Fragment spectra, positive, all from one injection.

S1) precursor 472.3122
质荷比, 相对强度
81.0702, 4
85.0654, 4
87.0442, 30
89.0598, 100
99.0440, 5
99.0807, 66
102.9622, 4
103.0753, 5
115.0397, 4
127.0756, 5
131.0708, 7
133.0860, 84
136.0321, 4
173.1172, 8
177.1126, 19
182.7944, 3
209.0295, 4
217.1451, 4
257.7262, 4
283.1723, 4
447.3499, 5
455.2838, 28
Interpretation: Likely formula C21H42O10 ([M+NH4]+, ion C21H46NO10+). (p = 0.98). Eluted at 6.0 min.
Annotated peaks: 455.2838: C21H43O10+ (loss of NH3); 177.1126: C8H17O4+; 173.1172: C9H17O3+; 133.0860: C6H13O3+; 131.0708: C6H11O3+; 127.0756: C7H11O2+; 103.0753: C5H11O2+; 99.0807: C6H11O+; 99.0440: C5H7O2+; 89.0598: C4H9O2+; 87.0442: C4H7O2+; 85.0654: C5H9O+

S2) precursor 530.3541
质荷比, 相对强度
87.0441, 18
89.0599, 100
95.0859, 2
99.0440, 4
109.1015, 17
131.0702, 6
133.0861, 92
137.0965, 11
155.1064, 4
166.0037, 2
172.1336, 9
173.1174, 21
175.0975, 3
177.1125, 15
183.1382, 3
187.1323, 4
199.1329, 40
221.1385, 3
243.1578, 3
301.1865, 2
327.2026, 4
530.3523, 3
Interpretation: Likely formula C24H48O11 ([M+NH4]+, ion C24H52NO11+). Likely class: Organooxygen compounds. (p = 0.95). Eluted at 6.8 min.
Annotated peaks: 530.3523: C24H52NO11+ precursor; 199.1329: C11H19O3+; 177.1125: C8H17O4+; 173.1174: C9H17O3+; 172.1336: C9H18NO2+; 155.1064: C9H15O2+; 137.0965: C9H13O+; 133.0861: C6H13O3+; 131.0702: C6H11O3+; 109.1015: C8H13+; 99.0440: C5H7O2+; 89.0599: C4H9O2+; 87.0441: C4H7O2+

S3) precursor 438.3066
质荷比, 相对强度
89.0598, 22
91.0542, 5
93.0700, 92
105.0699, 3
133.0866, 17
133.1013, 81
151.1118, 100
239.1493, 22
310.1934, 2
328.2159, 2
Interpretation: Ion formula probably C21H44NO8+. This ion alone may not settle the call. (p = 0.72). Eluted at 6.9 min.
Annotated peaks: 239.1493: C10H23O6+; 151.1118: C10H15O+; 133.1013: C10H13+; 133.0866: C6H13O3+; 93.0700: C7H9+; 91.0542: C7H7+; 89.0598: C4H9O2+

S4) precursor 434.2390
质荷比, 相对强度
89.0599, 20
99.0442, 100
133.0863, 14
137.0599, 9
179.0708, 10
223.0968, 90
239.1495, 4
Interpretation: Likely formula C20H32O9 ([M+NH4]+, ion C20H36NO9+). (p = 0.98). Eluted at 6.9 min.
Annotated peaks: 223.0968: C12H15O4+; 179.0708: C10H11O3+; 137.0599: C8H9O2+; 133.0863: C6H13O3+; 99.0442: C5H7O2+; 89.0599: C4H9O2+

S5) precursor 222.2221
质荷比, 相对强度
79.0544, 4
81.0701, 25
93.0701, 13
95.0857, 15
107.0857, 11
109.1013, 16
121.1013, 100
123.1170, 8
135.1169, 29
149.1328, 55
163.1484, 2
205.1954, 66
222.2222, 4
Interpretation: Ion formula C15H28N+; adduct and structure open. (p = 1.00). Eluted at 7.3 min.
Annotated peaks: 222.2222: C15H28N+ precursor; 205.1954: C15H25+ (loss of NH3); 149.1328: C11H17+ (loss of C4H11N); 135.1169: C10H15+ (loss of C5H13N); 123.1170: C9H15+ (loss of C6H13N); 121.1013: C9H13+; 109.1013: C8H13+; 107.0857: C8H11+; 95.0857: C7H11+; 93.0701: C7H9+; 81.0701: C6H9+

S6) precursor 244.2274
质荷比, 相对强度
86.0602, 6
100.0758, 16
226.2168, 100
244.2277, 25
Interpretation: Likely formula C14H29NO2 ([M+H]+, ion C14H30NO2+). (p = 0.95). Eluted at 7.5 min.
Annotated peaks: 244.2277: C14H30NO2+ precursor; 226.2168: C14H28NO+ (loss of H2O); 100.0758: C5H10NO+; 86.0602: C4H8NO+

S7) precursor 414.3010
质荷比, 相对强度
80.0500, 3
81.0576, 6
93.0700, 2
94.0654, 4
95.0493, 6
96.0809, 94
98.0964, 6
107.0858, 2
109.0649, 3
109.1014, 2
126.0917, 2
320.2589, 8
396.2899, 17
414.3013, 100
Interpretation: Ion formula C26H40NO3+; adduct and structure open. (p = 0.99). Eluted at 8.0 min.
Annotated peaks: 414.3013: C26H40NO3+ precursor; 396.2899: C26H38NO2+ (loss of H2O); 320.2589: C20H34NO2+ (loss of C6H6O); 98.0964: C6H12N+; 96.0809: C6H10N+; 95.0493: C6H7O+; 94.0654: C6H8N+

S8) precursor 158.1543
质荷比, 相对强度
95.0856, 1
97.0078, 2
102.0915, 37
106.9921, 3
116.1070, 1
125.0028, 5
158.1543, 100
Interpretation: Ion formula C9H20NO+; adduct and structure open. (p = 1.00). Eluted at 8.1 min.
Annotated peaks: 158.1543: C9H20NO+ precursor; 102.0915: C5H12NO+ (loss of C4H8)

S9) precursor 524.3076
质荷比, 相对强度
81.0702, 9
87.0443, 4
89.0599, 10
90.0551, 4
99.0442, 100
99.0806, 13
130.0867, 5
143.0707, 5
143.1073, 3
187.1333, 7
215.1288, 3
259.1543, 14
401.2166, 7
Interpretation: Likely formula C24H42O11 ([M+NH4]+, ion C24H46NO11+). (p = 0.94). Eluted at 8.2 min.
Annotated peaks: 259.1543: C13H23O5+; 187.1333: C10H19O3+; 143.0707: C7H11O3+; 99.0806: C6H11O+; 99.0442: C5H7O2+; 89.0599: C4H9O2+; 87.0443: C4H7O2+; 81.0702: C6H9+

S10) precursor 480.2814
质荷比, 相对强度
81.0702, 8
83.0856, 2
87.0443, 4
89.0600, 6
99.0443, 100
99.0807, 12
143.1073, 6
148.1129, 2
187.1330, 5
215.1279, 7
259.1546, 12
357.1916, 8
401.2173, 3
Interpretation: Likely formula C22H38O10 ([M+NH4]+, ion C22H42NO10+). (p = 0.99). Eluted at 8.2 min.
Annotated peaks: 259.1546: C13H23O5+; 215.1279: C11H19O4+; 187.1330: C10H19O3+; 143.1073: C8H15O2+; 99.0807: C6H11O+; 99.0443: C5H7O2+; 89.0600: C4H9O2+; 81.0702: C6H9+

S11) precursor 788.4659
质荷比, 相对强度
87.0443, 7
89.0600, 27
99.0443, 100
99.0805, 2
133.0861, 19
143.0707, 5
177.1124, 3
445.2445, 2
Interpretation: Likely formula C36H66O17 ([M+NH4]+, ion C36H70NO17+). (p = 0.95). Eluted at 8.5 min.
Annotated peaks: 143.0707: C7H11O3+; 133.0861: C6H13O3+; 99.0443: C5H7O2+; 89.0600: C4H9O2+; 87.0443: C4H7O2+

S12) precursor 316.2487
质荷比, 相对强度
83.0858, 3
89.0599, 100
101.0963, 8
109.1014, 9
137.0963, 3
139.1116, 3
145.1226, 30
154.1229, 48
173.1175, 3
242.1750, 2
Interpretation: Ion formula C17H34NO4+; adduct and structure open. (p = 0.94). Eluted at 8.5 min.
Annotated peaks: 154.1229: C9H16NO+; 145.1226: C8H17O2+; 109.1014: C8H13+; 101.0963: C6H13O+

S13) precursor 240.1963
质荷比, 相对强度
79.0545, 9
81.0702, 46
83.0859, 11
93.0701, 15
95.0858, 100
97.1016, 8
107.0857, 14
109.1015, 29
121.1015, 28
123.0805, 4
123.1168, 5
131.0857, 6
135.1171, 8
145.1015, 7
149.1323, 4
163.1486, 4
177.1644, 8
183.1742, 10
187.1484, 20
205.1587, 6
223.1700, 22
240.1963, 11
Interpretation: Ion formula C14H26NO2+; adduct and structure open. (p = 0.99). Eluted at 8.5 min.
Annotated peaks: 240.1963: C14H26NO2+ precursor; 223.1700: C14H23O2+ (loss of NH3); 205.1587: C14H21O+ (loss of H2O + NH3); 187.1484: C14H19+ (loss of 2 H2O + NH3); 183.1742: C12H23O+ (loss of C2H3NO); 177.1644: C13H21+ (loss of CH5NO2); 163.1486: C12H19+ (loss of C2H7NO2); 149.1323: C11H17+ (loss of C3H9NO2); 145.1015: C11H13+ (loss of C3H13NO2); 135.1171: C10H15+; 131.0857: C10H11+; 123.1168: C9H15+; 123.0805: C8H11O+; 121.1015: C9H13+; 109.1015: C8H13+; 107.0857: C8H11+; 97.1016: C7H13+; 95.0858: C7H11+; 93.0701: C7H9+; 83.0859: C6H11+; 81.0702: C6H9+; 79.0545: C6H7+

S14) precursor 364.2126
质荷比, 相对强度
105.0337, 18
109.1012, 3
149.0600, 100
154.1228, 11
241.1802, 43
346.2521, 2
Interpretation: Ion formula C20H30NO5+; adduct and structure open. (p = 0.98). Eluted at 8.7 min.
Annotated peaks: 241.1802: C14H25O3+; 154.1228: C9H16NO+; 149.0600: C9H9O2+; 105.0337: C7H5O+

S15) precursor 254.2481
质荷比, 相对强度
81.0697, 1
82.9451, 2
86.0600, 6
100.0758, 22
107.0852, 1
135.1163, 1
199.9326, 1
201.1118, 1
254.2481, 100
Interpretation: Ion formula C16H32NO+; adduct and structure open. (p = 1.00). Eluted at 8.9 min.
Annotated peaks: 254.2481: C16H32NO+ precursor; 135.1163: C10H15+; 107.0852: C8H11+; 100.0758: C5H10NO+; 86.0600: C4H8NO+; 81.0697: C6H9+

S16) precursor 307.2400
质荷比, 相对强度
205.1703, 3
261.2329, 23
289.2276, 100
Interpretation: Ion formula C18H31N2O2+; adduct and structure open. (p = 0.99). Eluted at 9.0 min.
Annotated peaks: 289.2276: C18H29N2O+ (loss of H2O); 261.2329: C17H29N2+ (loss of CH2O2)

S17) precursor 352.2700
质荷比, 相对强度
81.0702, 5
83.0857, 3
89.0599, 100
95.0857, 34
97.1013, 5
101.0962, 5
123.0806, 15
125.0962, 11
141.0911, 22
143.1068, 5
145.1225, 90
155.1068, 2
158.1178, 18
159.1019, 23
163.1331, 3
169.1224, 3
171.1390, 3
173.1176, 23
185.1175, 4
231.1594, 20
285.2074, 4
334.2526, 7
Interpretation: Likely formula C17H34O6 ([M+NH4]+, ion C17H38NO6+). (p = 0.99). Eluted at 9.1 min.
Annotated peaks: 285.2074: C16H29O4+ (loss of CH9NO2); 185.1175: C10H17O3+; 173.1176: C9H17O3+; 159.1019: C8H15O3+; 158.1178: C8H16NO2+; 145.1225: C8H17O2+; 143.1068: C8H15O2+; 141.0911: C8H13O2+; 125.0962: C8H13O+; 123.0806: C8H11O+; 101.0962: C6H13O+; 97.1013: C7H13+; 95.0857: C7H11+; 89.0599: C4H9O2+; 81.0702: C6H9+

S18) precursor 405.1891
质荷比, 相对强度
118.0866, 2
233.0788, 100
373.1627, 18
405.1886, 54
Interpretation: Ion formula C20H30NaO7+; adduct and structure open. (p = 0.93). Eluted at 9.2 min.
Annotated peaks: 405.1886: C20H30NaO7+ precursor; 373.1627: C19H26NaO6+ (loss of CH4O); 233.0788: C11H14NaO4+

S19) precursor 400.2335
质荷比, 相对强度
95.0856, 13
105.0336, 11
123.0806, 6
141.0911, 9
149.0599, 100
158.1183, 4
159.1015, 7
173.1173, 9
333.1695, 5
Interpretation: Likely formula C20H30O7 ([M+NH4]+, ion C20H34NO7+). (p = 0.93). Eluted at 9.3 min.
Annotated peaks: 333.1695: C19H25O5+ (loss of CH9NO2); 173.1173: C9H17O3+; 159.1015: C8H15O3+; 158.1183: C8H16NO2+; 149.0599: C9H9O2+; 141.0911: C8H13O2+; 123.0806: C8H11O+; 105.0336: C7H5O+; 95.0856: C7H11+

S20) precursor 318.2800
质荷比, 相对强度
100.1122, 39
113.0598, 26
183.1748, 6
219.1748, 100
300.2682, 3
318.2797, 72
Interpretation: Ion formula C21H36NO+; adduct and structure open. (p = 1.00). Eluted at 9.3 min.
Annotated peaks: 318.2797: C21H36NO+ precursor; 219.1748: C15H23O+ (loss of C6H13N); 183.1748: C12H23O+; 100.1122: C6H14N+

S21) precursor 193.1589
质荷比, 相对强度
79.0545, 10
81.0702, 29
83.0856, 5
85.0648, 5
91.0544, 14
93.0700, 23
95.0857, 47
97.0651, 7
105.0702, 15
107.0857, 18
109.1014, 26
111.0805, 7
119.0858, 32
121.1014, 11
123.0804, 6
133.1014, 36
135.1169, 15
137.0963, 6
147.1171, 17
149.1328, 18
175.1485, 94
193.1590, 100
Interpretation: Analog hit: FA 14:1 | [M+H-H2O]+ | delta -16.0313 | -CH4. Ion formula C13H21O+. The formula is firmer than the structure. Eluted at 9.3 min.
Annotated peaks: 193.1590: C13H21O+ precursor; 175.1485: C13H19+ (loss of H2O); 149.1328: C11H17+ (loss of C2H4O); 147.1171: C11H15+ (loss of C2H6O); 137.0963: C9H13O+ (loss of C4H8); 135.1169: C10H15+ (loss of C3H6O); 133.1014: C10H13+ (loss of C3H8O); 123.0804: C8H11O+ (loss of C5H10); 121.1014: C9H13+ (loss of C4H8O); 119.0858: C9H11+ (loss of C4H10O); 111.0805: C7H11O+ (loss of C6H10); 109.1014: C8H13+ (loss of C5H8O); 107.0857: C8H11+ (loss of C5H10O); 105.0702: C8H9+ (loss of C5H12O); 97.0651: C6H9O+ (loss of C7H12); 95.0857: C7H11+ (loss of C6H10O); 93.0700: C7H9+; 91.0544: C7H7+; 85.0648: C5H9O+; 83.0856: C6H11+; 81.0702: C6H9+; 79.0545: C6H7+

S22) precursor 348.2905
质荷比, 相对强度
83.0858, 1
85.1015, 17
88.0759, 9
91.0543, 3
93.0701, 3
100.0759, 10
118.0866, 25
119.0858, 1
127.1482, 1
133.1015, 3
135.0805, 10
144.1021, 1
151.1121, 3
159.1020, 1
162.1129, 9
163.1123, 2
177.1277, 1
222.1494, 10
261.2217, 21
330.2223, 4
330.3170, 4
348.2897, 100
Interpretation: Ion formula C22H38NO2+; adduct and structure open. (p = 1.00). Eluted at 9.4 min.
Annotated peaks: 348.2897: C22H38NO2+ precursor; 261.2217: C18H29O+ (loss of C4H9NO); 222.1494: C13H20NO2+; 177.1277: C12H17O+; 163.1123: C11H15O+; 151.1121: C10H15O+; 144.1021: C7H14NO2+; 135.0805: C9H11O+; 133.1015: C10H13+; 119.0858: C9H11+; 118.0866: C5H12NO2+; 100.0759: C5H10NO+; 93.0701: C7H9+; 91.0543: C7H7+; 88.0759: C4H10NO+; 85.1015: C6H13+; 83.0858: C6H11+

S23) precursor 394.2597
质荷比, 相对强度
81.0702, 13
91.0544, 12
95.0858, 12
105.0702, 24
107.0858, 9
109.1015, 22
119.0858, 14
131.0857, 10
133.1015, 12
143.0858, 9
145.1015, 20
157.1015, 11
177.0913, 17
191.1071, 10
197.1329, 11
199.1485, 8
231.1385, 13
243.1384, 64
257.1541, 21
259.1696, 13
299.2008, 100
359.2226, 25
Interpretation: Likely formula C22H32O5 ([M+NH4]+, ion C22H36NO5+). (p = 0.98). Eluted at 9.5 min.
Annotated peaks: 359.2226: C22H31O4+ (loss of H2O + NH3); 299.2008: C20H27O2+ (loss of C2H9NO3); 259.1696: C17H23O2+; 231.1385: C15H19O2+; 199.1485: C15H19+; 197.1329: C15H17+; 191.1071: C12H15O2+; 177.0913: C11H13O2+; 157.1015: C12H13+; 145.1015: C11H13+; 143.0858: C11H11+; 133.1015: C10H13+; 131.0857: C10H11+; 119.0858: C9H11+; 109.1015: C8H13+; 107.0858: C8H11+; 105.0702: C8H9+; 95.0858: C7H11+; 91.0544: C7H7+; 81.0702: C6H9+

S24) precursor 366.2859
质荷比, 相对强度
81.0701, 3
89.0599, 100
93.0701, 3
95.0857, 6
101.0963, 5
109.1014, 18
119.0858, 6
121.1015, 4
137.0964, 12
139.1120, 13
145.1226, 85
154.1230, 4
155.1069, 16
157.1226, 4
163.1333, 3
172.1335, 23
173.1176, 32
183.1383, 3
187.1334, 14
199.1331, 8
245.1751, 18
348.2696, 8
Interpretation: Ion formula C18H40NO6+; adduct and structure open. (p = 0.91). Eluted at 9.6 min.
Annotated peaks: 199.1331: C11H19O3+; 187.1334: C10H19O3+; 173.1176: C9H17O3+; 172.1335: C9H18NO2+; 155.1069: C9H15O2+; 154.1230: C9H16NO+; 145.1226: C8H17O2+; 139.1120: C9H15O+; 137.0964: C9H13O+; 121.1015: C9H13+; 119.0858: C9H11+; 109.1014: C8H13+; 101.0963: C6H13O+; 95.0857: C7H11+; 89.0599: C4H9O2+

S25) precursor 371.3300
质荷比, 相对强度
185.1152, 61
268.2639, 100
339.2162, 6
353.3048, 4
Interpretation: Unassigned. Eluted at 9.6 min.

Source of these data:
Source given for the study: environmental samples
Mass spectrometer: Q Exactive
Setting: coral reef, Moorea
Extract: solid-phase extraction (PPL)
Material: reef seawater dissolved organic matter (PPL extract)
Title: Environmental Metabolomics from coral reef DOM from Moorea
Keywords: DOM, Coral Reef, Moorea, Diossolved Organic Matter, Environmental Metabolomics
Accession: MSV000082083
